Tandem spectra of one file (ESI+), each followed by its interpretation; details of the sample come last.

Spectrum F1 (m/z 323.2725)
intense, 50-100%: [323.2732 [precursor]]
moderate, 10-50%: [213.1635 [C16H21+]]
faint, 0-10%: [77.0331 / 81.0699 [C6H9+] / 95.0855 [C7H11+] / 107.0855 [C8H11+] / 109.1014 [C8H13+] / 121.1007 [C9H13+] / 135.1165 [C10H15+] / 145.1013 [C11H13+] / 149.1328 [C11H17+] / 159.1166 [C12H15+] / 161.1323 [C12H17+] / 187.1489 / 199.1471 [C15H19+] / 201.1638 [C15H21+] / 227.1787 [C17H23+ (loss of C7H12)]]
Call: Best ion formula, uncertain: C24H35+. Elutes at 398 s.

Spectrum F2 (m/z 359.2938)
intense, 50-100%: [81.0699 [C6H9+] / 95.0854 [C7H11+] / 121.1010 [C9H13+] / 135.1166 [C10H15+] / 149.1323 [C11H17+] / 359.2941 [precursor]]
moderate, 10-50%: [67.0545 [C5H7+] / 69.0701 [C5H9+] / 83.0856 [C6H11+] / 93.0698 [C7H9+] / 107.0854 [C8H11+] / 109.1010 [C8H13+] / 119.0853 [C9H11+] / 123.1165 [C9H15+] / 133.1008 [C10H13+] / 147.1165 [C11H15+] / 161.1321 [C12H17+] / 163.1479 [C12H19+] / 175.1479 [C13H19+] / 177.1273 [C12H17O+] / 177.1634 [C13H21+] / 181.1219 [C11H17O2+] / 189.1635 [C14H21+] / 195.1376 [C12H19O2+] / 249.1848 [C16H25O2+]]
faint, 0-10%: [79.0544 [C6H7+] / 167.1064 [C10H15O2+] / 203.1790 [C15H23+]]
Call: Putatively Lithocholic acid (C24H40O3, [M+H-H2O]+): CC(CCC(=O)O)C1CCC2C3CCC4CC(O)CCC4(C)C3CCC12C Isomers are not excluded. Elutes at 396 s.

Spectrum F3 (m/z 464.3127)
intense, 50-100%: [292.2989 [C20H38N+] / 310.3098 [C20H40NO+]]
moderate, 10-50%: [81.0701 [C6H9+] / 446.3035 [C23H45NO5P+ (loss of H2O)] / 464.3141 [precursor]]
faint, 0-10%: [84.0808 [C5H10N+] / 95.0855 [C7H11+] / 98.9844 [H4O4P+] / 112.1122 / 155.0103 [C3H8O5P+] / 222.0904 / 293.3010 / 336.6753 / 390.2766 [C20H41NO4P+ (loss of C3H6O2)]]
Call: C23H47NO6P+; most likely C23H46NO6P as [M+H]+. No structure assigned. Elutes at 392 s.
Ranked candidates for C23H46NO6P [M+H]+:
- CCCCCC=CCC=CCCCCCCCCNCCOP(=O)(O)OCC(O)CO (in silico) (13%)
- other (87%)

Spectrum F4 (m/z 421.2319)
intense, 50-100%: [146.9815 [C2H5NaO4P+] / 421.2321 [precursor]]
moderate, 10-50%: [221.0553 [C6H15NaO5P+] / 321.1436 [C12H27NaO6P+]]
faint, 0-10%: [83.0297 / 203.0452 / 322.1474]
Call: C18H39NaO7P+; most likely C18H39O7P as [M+Na]+. No structure assigned. Elutes at 392 s.
Ranked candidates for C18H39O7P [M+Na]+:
- Tri(butoxyethyl)phosphate, CCCCOCCOP(=O)(OCCOCCCC)OCCOCCCC (17%)
- other (83%)

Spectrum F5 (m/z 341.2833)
intense, 50-100%: [323.2726 [C24H35+ (loss of H2O)] / 341.2834 [precursor]]
moderate, 10-50%: [81.0699 [C6H9+] / 95.0852 [C7H11+] / 107.0849 [C8H11+] / 109.1010 [C8H13+] / 121.1009 [C9H13+] / 133.1009 [C10H13+] / 135.1162 [C10H15+] / 147.1164 [C11H15+] / 149.1321 [C11H17+] / 159.1167 [C12H15+] / 161.1319 [C12H17+] / 187.1481 [C14H19+] / 213.1633 [C16H21+] / 227.1788 [C17H23+] / 324.2755]
faint, 0-10%: [85.0649 [C5H9O+] / 93.0700 [C7H9+] / 119.0854 [C9H11+] / 145.1006 [C11H13+] / 173.1321 [C13H17+] / 175.1486 [C13H19+] / 189.1640 [C14H21+] / 199.1475 [C15H19+] / 201.1636 [C15H21+] / 215.1795 [C16H23+] / 241.1948 [C18H25+]]
Call: Composition C24H37O+; not identified further. Elutes at 396 s.
Ranked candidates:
- CC(CCC=O)C1CCC2C3CCC4CC(O)CCC4(C)C3=CCC12C as [M+H-H2O]+ (4%)
- CC(=O)CCCC1CCC2C3CC=C4CC(O)CCC4(C)C3CCC12C as [M+H-H2O]+ (3%)
- Lithocholic acid, CC(CCC(=O)O)C1CCC2C3CCC4CC(O)CCC4(C)C3CCC12C as [M+H-2H2O]+ (3%)
- other (90%)

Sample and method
Species: Rattus
MS platform: Q Exactive
Preparation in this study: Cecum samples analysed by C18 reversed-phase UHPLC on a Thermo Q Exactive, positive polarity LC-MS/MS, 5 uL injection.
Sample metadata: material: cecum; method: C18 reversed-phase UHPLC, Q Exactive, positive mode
Study: SEED - Rat Cecum
Keywords: SEED, CMI, rat, cecum
